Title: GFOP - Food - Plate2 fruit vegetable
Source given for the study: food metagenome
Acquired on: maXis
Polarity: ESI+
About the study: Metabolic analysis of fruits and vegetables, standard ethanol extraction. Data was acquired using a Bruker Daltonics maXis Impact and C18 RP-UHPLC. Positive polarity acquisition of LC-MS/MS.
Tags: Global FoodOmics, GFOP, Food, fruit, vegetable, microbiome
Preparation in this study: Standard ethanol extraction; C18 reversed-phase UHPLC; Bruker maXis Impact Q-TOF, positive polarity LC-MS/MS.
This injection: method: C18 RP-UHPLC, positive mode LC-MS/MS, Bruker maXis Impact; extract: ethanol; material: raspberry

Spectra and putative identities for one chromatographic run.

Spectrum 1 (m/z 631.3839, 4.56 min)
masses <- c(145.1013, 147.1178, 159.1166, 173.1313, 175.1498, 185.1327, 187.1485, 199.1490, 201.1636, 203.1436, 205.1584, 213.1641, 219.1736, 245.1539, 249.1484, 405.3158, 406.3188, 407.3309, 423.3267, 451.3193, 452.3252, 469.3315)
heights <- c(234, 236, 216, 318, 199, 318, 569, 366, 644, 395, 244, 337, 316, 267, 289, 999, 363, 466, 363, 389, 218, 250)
ion <- c("C11H13+", "C11H15+", "C12H15+", NA, NA, "C14H17+", "C14H19+", "C15H19+", "C15H21+", "C14H19O+", "C14H21O+", "C16H21+", "C15H23O+", "C16H21O2+", "C15H21O3+", "C29H41O+", NA, "C29H43O+", "C29H43O2+", NA, NA, "C30H45O4+")
Interpretation: Composition C36H55O9+; not identified further. Estimated probability 0.97.

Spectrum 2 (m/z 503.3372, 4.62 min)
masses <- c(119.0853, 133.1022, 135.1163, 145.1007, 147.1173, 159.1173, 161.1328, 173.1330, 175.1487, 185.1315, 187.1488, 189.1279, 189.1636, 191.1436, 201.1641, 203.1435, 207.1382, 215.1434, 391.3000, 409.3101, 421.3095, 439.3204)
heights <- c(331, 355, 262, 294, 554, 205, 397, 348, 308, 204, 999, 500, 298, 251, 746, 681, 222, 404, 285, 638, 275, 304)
ion <- c("C9H11+", "C10H13+", "C10H15+", "C11H13+", "C11H15+", "C12H15+", "C12H17+", "C13H17+", "C13H19+", NA, "C14H19+", "C13H17O+", "C14H21+", "C13H19O+", "C15H21+", "C14H19O+", "C13H19O2+", "C15H19O+", "C28H39O+", "C28H41O2+", "C29H41O2+", "C29H43O3+")
Interpretation: Composition C30H47O6+; not identified further. Estimated probability 1.00.

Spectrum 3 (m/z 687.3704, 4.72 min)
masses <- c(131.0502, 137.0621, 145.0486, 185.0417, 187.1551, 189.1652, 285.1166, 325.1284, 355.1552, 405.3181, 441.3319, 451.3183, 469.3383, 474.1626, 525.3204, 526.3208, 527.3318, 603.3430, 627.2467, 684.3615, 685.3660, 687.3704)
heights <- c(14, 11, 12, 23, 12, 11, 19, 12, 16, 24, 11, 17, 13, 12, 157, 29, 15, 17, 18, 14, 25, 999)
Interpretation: Not annotated.

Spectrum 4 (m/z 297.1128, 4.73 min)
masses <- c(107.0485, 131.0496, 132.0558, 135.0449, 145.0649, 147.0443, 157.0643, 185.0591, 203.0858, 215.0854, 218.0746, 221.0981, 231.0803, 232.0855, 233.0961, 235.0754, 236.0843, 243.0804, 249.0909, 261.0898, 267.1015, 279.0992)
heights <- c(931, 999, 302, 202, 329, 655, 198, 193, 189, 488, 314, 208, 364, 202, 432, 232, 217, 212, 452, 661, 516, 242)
ion <- c("C7H7O+", "C9H7O+", NA, "C8H7O2+", "C10H9O+", "C9H7O2+", "C11H9O+", "C12H9O2+", "C16H11+", "C17H11+", NA, NA, "C17H11O+", NA, "C17H13O+", "C16H11O2+", "C16H12O2+•", "C18H11O+", "C17H13O2+", NA, "C17H15O3+", NA)
Interpretation: Composition C18H17O4+; not identified further. Estimated probability 1.00.

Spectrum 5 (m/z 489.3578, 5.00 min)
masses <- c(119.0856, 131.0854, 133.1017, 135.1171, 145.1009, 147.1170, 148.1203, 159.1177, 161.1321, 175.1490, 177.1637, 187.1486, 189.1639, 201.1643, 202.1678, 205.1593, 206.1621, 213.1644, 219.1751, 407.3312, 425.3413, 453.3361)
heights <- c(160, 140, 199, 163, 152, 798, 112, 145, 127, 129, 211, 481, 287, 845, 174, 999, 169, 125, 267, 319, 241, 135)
ion <- c("C9H11+", "C10H11+", "C10H13+", "C10H15+", "C11H13+", "C11H15+", NA, "C12H15+", "C12H17+", "C13H19+", "C13H21+", "C14H19+", "C14H21+", "C15H21+", NA, "C14H21O+", NA, "C16H21+", "C15H23O+", "C29H43O+", "C29H45O2+", NA)
Interpretation: Neutral formula C30H48O5 ([M+H]+); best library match euscaphic acid, SMILES CC1CCC2(C(=O)O)CCC3(C)C(=CCC4C5(C)CC(O)C(O)C(C)(C)C5CCC43C)C2C1(C)O. Could also be arjunic acid (CC1(C)CCC2(C(=O)O)CCC3(C)C(=CCC4C5(C)CC(O)C(O)C(C)(C)C5CCC43C)C2C1O).

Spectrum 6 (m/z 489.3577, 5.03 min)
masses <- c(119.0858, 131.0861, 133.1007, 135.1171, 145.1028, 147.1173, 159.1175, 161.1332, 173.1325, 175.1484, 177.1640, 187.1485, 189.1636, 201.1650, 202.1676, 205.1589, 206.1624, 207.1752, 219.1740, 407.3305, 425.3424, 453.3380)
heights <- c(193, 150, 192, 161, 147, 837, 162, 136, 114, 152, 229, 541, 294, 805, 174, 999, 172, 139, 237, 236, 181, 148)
ion <- c("C9H11+", "C10H11+", "C10H13+", "C10H15+", NA, "C11H15+", "C12H15+", "C12H17+", "C13H17+", "C13H19+", "C13H21+", "C14H19+", "C14H21+", NA, NA, "C14H21O+", NA, "C14H23O+", "C15H23O+", "C29H43O+", "C29H45O2+", "C30H45O3+")
Interpretation: [M+H]+, C30H48O5, CC1CCC2(C(=O)O)CCC3(C)C(=CCC4C5(C)CC(O)C(O)C(C)(C)C5CCC43C)C2C1(C)O, euscaphic acid [level 2] Ambiguous: arjunic acid (CC1(C)CCC2(C(=O)O)CCC3(C)C(=CCC4C5(C)CC(O)C(O)C(C)(C)C5CCC43C)C2C1O) fits too.

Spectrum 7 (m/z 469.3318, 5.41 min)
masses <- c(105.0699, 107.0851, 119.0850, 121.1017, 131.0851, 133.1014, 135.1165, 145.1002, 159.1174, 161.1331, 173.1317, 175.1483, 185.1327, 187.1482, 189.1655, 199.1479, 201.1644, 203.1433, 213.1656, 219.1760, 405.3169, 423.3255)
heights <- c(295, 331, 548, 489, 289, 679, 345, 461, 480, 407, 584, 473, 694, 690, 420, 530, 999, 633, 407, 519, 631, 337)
ion <- c("C8H9+", "C8H11+", "C9H11+", "C9H13+", "C10H11+", "C10H13+", "C10H15+", NA, "C12H15+", "C12H17+", NA, "C13H19+", "C14H17+", "C14H19+", NA, "C15H19+", "C15H21+", "C14H19O+", NA, NA, "C29H41O+", NA)
Interpretation: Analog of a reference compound (C=C(C)C1CCC2(C(=O)O)CCC3(C)C(CCC4C5(C)CCC(=O)C(C)(C)C5C(O)CC43C)C12); mass difference -2.0157, -H2. 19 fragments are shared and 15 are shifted. That gives C30H44O4 ([M+H]+). Probably two fewer hydrogens (one more ring or double bond); the site is not known. The link is tentative.

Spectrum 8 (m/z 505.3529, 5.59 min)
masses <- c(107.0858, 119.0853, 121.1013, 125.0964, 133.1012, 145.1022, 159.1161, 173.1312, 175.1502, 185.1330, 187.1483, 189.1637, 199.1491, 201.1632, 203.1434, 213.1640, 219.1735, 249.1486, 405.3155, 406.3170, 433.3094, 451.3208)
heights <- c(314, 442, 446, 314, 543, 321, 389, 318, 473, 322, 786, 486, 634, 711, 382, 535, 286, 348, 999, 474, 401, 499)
ion <- c("C8H11+", "C9H11+", "C9H13+", "C8H13O+", "C10H13+", "C11H13+", "C12H15+", NA, NA, "C14H17+", "C14H19+", "C14H21+", "C15H19+", "C15H21+", "C14H19O+", "C16H21+", NA, "C15H21O3+", "C29H41O+", NA, "C30H41O2+", "C30H43O3+")
Interpretation: Likely formula C30H48O6 ([M+H]+, ion C30H49O6+). Estimated probability 0.98.

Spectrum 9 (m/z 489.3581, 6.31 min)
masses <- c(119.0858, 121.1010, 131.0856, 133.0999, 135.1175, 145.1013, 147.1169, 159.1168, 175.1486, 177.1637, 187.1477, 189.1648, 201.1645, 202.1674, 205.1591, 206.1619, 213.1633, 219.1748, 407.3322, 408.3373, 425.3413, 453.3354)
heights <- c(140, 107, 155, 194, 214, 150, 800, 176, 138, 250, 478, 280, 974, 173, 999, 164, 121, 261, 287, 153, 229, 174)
ion <- c("C9H11+", "C9H13+", "C10H11+", NA, "C10H15+", "C11H13+", "C11H15+", "C12H15+", "C13H19+", "C13H21+", "C14H19+", "C14H21+", "C15H21+", NA, "C14H21O+", NA, "C16H21+", "C15H23O+", "C29H43O+", NA, "C29H45O2+", NA)
Interpretation: C30H48O5, seen as [M+H]+. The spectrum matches euscaphic acid, CC1CCC2(C(=O)O)CCC3(C)C(=CCC4C5(C)CC(O)C(O)C(C)(C)C5CCC43C)C2C1(C)O (MSI level 2). The spectrum does not separate it from arjunic acid (CC1(C)CCC2(C(=O)O)CCC3(C)C(=CCC4C5(C)CC(O)C(O)C(C)(C)C5CCC43C)C2C1O).

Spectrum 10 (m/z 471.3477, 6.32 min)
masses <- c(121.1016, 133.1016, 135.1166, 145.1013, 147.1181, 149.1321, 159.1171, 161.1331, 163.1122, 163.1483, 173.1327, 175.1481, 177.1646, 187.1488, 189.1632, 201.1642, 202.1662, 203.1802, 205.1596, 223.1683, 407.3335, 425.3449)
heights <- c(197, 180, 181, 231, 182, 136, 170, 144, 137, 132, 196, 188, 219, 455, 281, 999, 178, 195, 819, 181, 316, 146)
ion <- c("C9H13+", "C10H13+", "C10H15+", "C11H13+", NA, "C11H17+", "C12H15+", "C12H17+", "C11H15O+", "C12H19+", "C13H17+", "C13H19+", "C13H21+", "C14H19+", "C14H21+", "C15H21+", NA, "C15H23+", "C14H21O+", NA, NA, NA)
Interpretation: Composition C30H47O4+; not identified further. Estimated probability 1.00.
Structure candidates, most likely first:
euscaphic acid, CC1CCC2(C(=O)O)CCC3(C)C(=CCC4C5(C)CC(O)C(O)C(C)(C)C5CCC43C)C2C1(C)O as [M+H-H2O]+: 30%
Goreishic acid I, CC1=C2C3=CCC4C5(C)CC(O)C(O)C(C)(C)C5CCC4(C)C3(C)CCC2(C(=O)O)CCC1C as [M+H]+: 4%
3-Oxopomolic acid, CC1CCC2(C(=O)O)CCC3(C)C(=CCC4C5(C)CCC(=O)C(C)(C)C5CCC43C)C2C1(C)O as [M+H]+: 3%
something else: 63%

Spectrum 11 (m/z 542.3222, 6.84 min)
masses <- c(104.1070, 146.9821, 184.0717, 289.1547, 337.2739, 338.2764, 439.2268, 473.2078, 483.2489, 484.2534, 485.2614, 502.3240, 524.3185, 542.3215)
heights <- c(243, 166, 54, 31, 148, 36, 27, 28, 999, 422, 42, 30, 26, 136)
ion <- c("C5H14NO+", "C2H5NaO4P+", NA, NA, "C21H37O3+", NA, NA, NA, "C23H41NaO7P+", NA, NA, NA, NA, "C26H50NNaO7P+ precursor")
Interpretation: Likely formula C26H50NO7P ([M+Na]+, ion C26H50NNaO7P+). Estimated probability 0.99.

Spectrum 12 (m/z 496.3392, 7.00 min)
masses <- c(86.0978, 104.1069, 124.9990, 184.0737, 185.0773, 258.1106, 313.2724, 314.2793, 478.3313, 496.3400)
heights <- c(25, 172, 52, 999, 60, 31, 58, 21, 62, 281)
ion <- c(NA, "C5H14NO+", "C2H6O4P+", "C5H15NO4P+", NA, NA, NA, NA, "C24H49NO6P+", "C24H51NO7P+ precursor")
Interpretation: lysophosphatidylcholine; LPC 16:0; C24H50NO7P; [M+H]+.
